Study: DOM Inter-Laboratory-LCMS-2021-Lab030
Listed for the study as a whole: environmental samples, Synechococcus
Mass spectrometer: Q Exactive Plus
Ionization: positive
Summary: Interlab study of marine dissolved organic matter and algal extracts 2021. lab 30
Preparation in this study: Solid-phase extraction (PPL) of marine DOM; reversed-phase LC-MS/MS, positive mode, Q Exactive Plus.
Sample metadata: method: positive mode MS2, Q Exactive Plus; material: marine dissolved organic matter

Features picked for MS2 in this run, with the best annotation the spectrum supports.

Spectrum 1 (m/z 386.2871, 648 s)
57.0699=18(C4H9+) 67.0539=17(C5H7+) 69.0695=24(C5H9+) 71.0851=19(C5H11+) 72.0589=23 81.0694=40(C6H9+) 83.0851=23(C6H11+) 84.0438=27(C4H6NO+) 95.0850=55(C7H11+) 97.1007=23(C7H13+) 98.0594=25(C5H8NO+) 99.0433=11(C5H7O2+) 107.0849=16(C8H11+) 109.1006=44(C8H13+) 111.1162=17(C8H15+) 116.0699=64(C5H10NO2+) 121.1005=18(C9H13+) 123.1161=48(C9H15+) 133.1004=11(C10H13+) 135.1159=21(C10H15+) 137.1318=18(C10H17+) 141.0903=12(C8H13O2+) 144.0647=100(C6H10NO3+) 149.1319=11(C11H17+) 158.0803=29(C7H12NO3+) 165.1264=12(C11H17O+) 176.0908=70(C7H14NO4+) 219.2095=11(C16H27+) 276.2382=12 304.2356=10 305.2099=28(C19H29O3+ loss of C2H11NO2) 308.2641=11 309.2769=10(C20H37O2+ loss of CH3NO3) 319.2615=17 323.2205=17(C19H31O4+ loss of C2H9NO) 337.2711=39
Likely formula C21H39NO5 ([M+H]+, ion C21H40NO5+). Confidence 0.91.
Possible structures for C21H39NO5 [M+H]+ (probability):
dimethyl 2-(tetradecanoylamino)pentanedioate, CCCCCCCCCCCCCC(=O)NC(CCC(=O)OC)C(=O)OC (0.10)
other (0.90)

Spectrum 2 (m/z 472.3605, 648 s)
57.0698=16(C4H9+) 67.0539=13(C5H7+) 69.0695=23(C5H9+) 71.0851=15(C5H11+) 81.0695=32(C6H9+) 83.0850=31(C6H11+) 85.0643=16(C5H9O+) 93.0693=15(C7H9+) 95.0484=13(C6H7O+) 95.0849=44(C7H11+) 97.1007=19(C7H13+) 107.0849=23(C8H11+) 109.1006=47(C8H13+) 111.0796=14(C7H11O+) 119.0847=16(C9H11+) 121.1006=41(C9H13+) 123.0795=14(C8H11O+) 123.1161=22(C9H15+) 125.0953=16(C8H13O+) 133.1002=18(C10H13+) 135.1161=27(C10H15+) 137.1319=12(C10H17+) 139.1109=15(C9H15O+) 147.1158=13(C11H15+) 149.1315=18(C11H17+) 203.1262=14(C10H19O4+) 217.1418=17(C11H21O4+) 327.2659=15(C23H35O+) 345.2769=47(C23H37O2+) 355.2614=27(C24H35O2+) 373.2720=100(C24H37O3+ loss of C2H13NO3) 377.3022=18(C24H41O3+ loss of C2H9NO3) 387.2863=12(C25H39O3+ loss of CH11NO3) 391.2819=89(C24H39O4+ loss of C2H11NO2) 405.2982=72(C25H41O4+ loss of CH9NO2) 423.3082=35(C25H43O5+ loss of CH7NO)
The ion is C26H50NO6+. Confidence 1.00.

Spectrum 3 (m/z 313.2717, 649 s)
55.0542=8(C4H7+) 57.0698=22(C4H9+) 67.0539=8(C5H7+) 69.0695=70(C5H9+) 71.0851=17(C5H11+) 81.0694=28(C6H9+) 83.0850=55(C6H11+) 85.0642=6(C5H9O+) 85.1006=11(C6H13+) 95.0849=56(C7H11+) 97.1006=34(C7H13+) 107.0848=7(C8H11+) 109.1005=79(C8H13+) 111.1161=51(C8H15+) 121.1004=15(C9H13+) 123.1160=100(C9H15+) 125.1317=14(C9H17+) 127.1109=6(C8H15O+) 135.1160=9(C10H15+) 137.0954=4(C9H13O+) 137.1317=26(C10H17+) 139.1111=6(C9H15O+) 139.1473=7(C10H19+) 149.1316=19(C11H17+) 151.1472=33(C11H19+) 155.1055=10(C9H15O2+) 165.1629=12(C12H21+) 167.1419=5(C11H19O+) 175.1470=6 179.1420=5 179.1777=5(C13H23+) 189.1626=5 193.1576=5 235.2407=10(C17H31+ loss of C2H6O3) 245.2249=16(C18H29+ loss of CH8O3) 263.2353=18(C18H31O+ loss of CH6O2)
The ion is C19H37O3+. Confidence 1.00.

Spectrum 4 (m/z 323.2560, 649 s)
55.0542=20(C4H7+) 57.0699=15(C4H9+) 67.0539=15(C5H7+) 69.0695=58(C5H9+) 71.0852=9(C5H11+) 81.0694=34(C6H9+) 83.0850=42(C6H11+) 93.0693=16(C7H9+) 95.0849=43(C7H11+) 97.0643=10(C6H9O+) 97.1006=32(C7H13+) 107.0849=19(C8H11+) 109.1005=33(C8H13+) 111.0798=13(C7H11O+) 111.1161=16(C8H15+) 119.0848=13(C9H11+) 121.1004=24(C9H13+) 123.0797=10(C8H11O+) 123.1161=24(C9H15+) 125.0954=11(C8H13O+) 133.1004=19(C10H13+) 135.1160=22(C10H15+) 137.0953=11(C9H13O+) 137.1317=11(C10H17+) 147.1158=19(C11H15+) 149.1317=14(C11H17+) 151.1108=11(C10H15O+) 161.1316=16(C12H17+) 163.1471=10(C12H19+) 165.1265=11(C11H17O+) 175.1472=12(C13H19+) 189.1625=10(C14H21+) 245.2249=19(C18H29+ loss of C2H6O3) 263.2354=42(C18H31O+ loss of C2H4O2) 291.2300=100(C19H31O2+ loss of CH4O) 305.2460=12(C20H33O2+ loss of H2O)
The ion is C20H35O3+. Confidence 1.00.

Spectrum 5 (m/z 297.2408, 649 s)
55.0543=13(C4H7+) 57.0335=22(C3H5O+) 57.0699=22(C4H9+) 67.0539=30(C5H7+) 69.0695=30(C5H9+) 71.0851=13(C5H11+) 79.0537=11(C6H7+) 81.0694=54(C6H9+) 83.0485=13(C5H7O+) 83.0850=24(C6H11+) 85.0643=32(C5H9O+) 93.0695=20(C7H9+) 95.0849=73(C7H11+) 97.1006=28(C7H13+) 107.0849=27(C8H11+) 109.1005=55(C8H13+) 111.0798=14(C7H11O+) 111.1163=12(C8H15+) 113.0954=14(C7H13O+) 121.1004=30(C9H13+) 123.1161=43(C9H15+) 125.0954=22(C8H13O+) 135.1160=26(C10H15+) 137.1317=19(C10H17+) 139.1111=32(C9H15O+) 149.1316=19(C11H17+) 153.1262=15(C10H17O+) 163.1469=13(C12H19+) 181.1574=24(C12H21O+) 195.1734=12(C13H23O+) 203.1265=17 209.1887=93(C14H25O+ loss of C4H8O2) 219.2091=14(C16H27+ loss of C2H6O3) 247.2041=39(C17H27O+ loss of CH6O2) 265.2146=100(C17H29O2+ loss of CH4O) 283.0290=24
The ion is C18H33O3+. Confidence 1.00.

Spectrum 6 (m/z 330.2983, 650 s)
55.0543=7(C4H7+) 57.0698=16(C4H9+) 69.0695=54(C5H9+) 71.0851=11(C5H11+) 81.0693=20(C6H9+) 83.0851=40(C6H11+) 85.1008=8(C6H13+) 95.0850=43(C7H11+) 97.1006=30(C7H13+) 109.1005=71(C8H13+) 111.1161=68(C8H15+) 121.1005=9(C9H13+) 123.1161=100(C9H15+) 125.1314=17(C9H17+) 135.1161=8(C10H15+) 137.1317=21(C10H17+) 139.1472=9(C10H19+) 149.1317=19(C11H17+) 151.1472=39(C11H19+) 153.1629=12(C11H21+) 155.1062=18(C9H15O2+) 157.1219=6(C9H17O2+) 165.1628=14(C12H21+) 167.1420=6(C11H19O+) 171.1367=9(C10H19O2+) 179.1418=8(C12H19O+) 179.1780=7(C13H23+) 185.1526=7(C11H21O2+) 193.1575=9 197.1522=11 235.2411=15(C17H31+ loss of C2H9NO3) 245.2249=29(C18H29+ loss of CH11NO3) 253.2508=7(C17H33O+ loss of C2H7NO2) 263.2352=46(C18H31O+ loss of CH9NO2) 281.2457=13(C18H33O2+ loss of CH7NO) 313.2715=4(C19H37O3+ loss of NH3)
The ion is C19H40NO3+. Confidence 1.00.

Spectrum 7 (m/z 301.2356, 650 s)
55.0543=5(C4H7+) 57.0698=8(C4H9+) 67.0539=15(C5H7+) 69.0695=26(C5H9+) 71.0851=7(C5H11+) 79.0537=5(C6H7+) 81.0694=27(C6H9+) 83.0850=23(C6H11+) 85.1007=5(C6H13+) 93.0693=9(C7H9+) 95.0849=43(C7H11+) 97.0642=13(C6H9O+) 97.1006=17(C7H13+) 107.0849=14(C8H11+) 109.1006=35(C8H13+) 111.0798=11(C7H11O+) 111.1161=12(C8H15+) 119.0849=7 121.1004=39(C9H13+) 123.1160=12(C9H15+) 125.0954=8(C8H13O+) 133.1006=5 135.1160=38(C10H15+) 137.0954=6 139.1109=7(C9H15O+) 145.1004=6 149.1317=11(C11H17+) 153.1263=5(C10H17O+) 191.1783=60(C14H23+) 201.1625=18 209.1888=41(C14H25O+ loss of C3H8O3) 219.1730=7 237.1834=15 241.2146=14 255.1925=5 287.2200=100
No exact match. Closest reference: MG 18:1 ([M+H]+ 357.2999), shifted by -56.0626 (-C4H8). So [M+H]+ of C17H32O4. The formula is firmer than the structure.

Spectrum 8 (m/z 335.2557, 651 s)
55.0542=5(C4H7+) 57.0698=9(C4H9+) 67.0539=33(C5H7+) 69.0695=15(C5H9+) 71.0851=6(C5H11+) 79.0537=6(C6H7+) 81.0694=58(C6H9+) 83.0850=14(C6H11+) 89.0413=19 91.0536=5(C7H7+) 93.0693=9(C7H9+) 95.0849=55(C7H11+) 97.1006=9(C7H13+) 105.0693=6(C8H9+) 107.0848=10(C8H11+) 109.1005=43(C8H13+) 119.0848=6(C9H11+) 121.1003=13(C9H13+) 123.1160=22(C9H15+) 133.1005=9(C10H13+) 135.1160=13(C10H15+) 137.0953=6(C9H13O+) 137.1317=11(C10H17+) 141.1266=4(C9H17O+) 145.1004=5(C11H13+) 147.1160=9(C11H15+) 149.1314=6(C11H17+) 151.1108=5(C10H15O+) 151.1472=5(C11H19+) 161.1315=5(C12H17+) 163.1107=8(C11H15O+) 173.1313=5(C13H17+) 275.2353=29(C19H31O+ loss of C2H4O2) 303.2299=100(C20H31O2+ loss of CH4O) 317.2819=6 335.2515=16
The ion is C21H35O3+. Confidence 1.00.
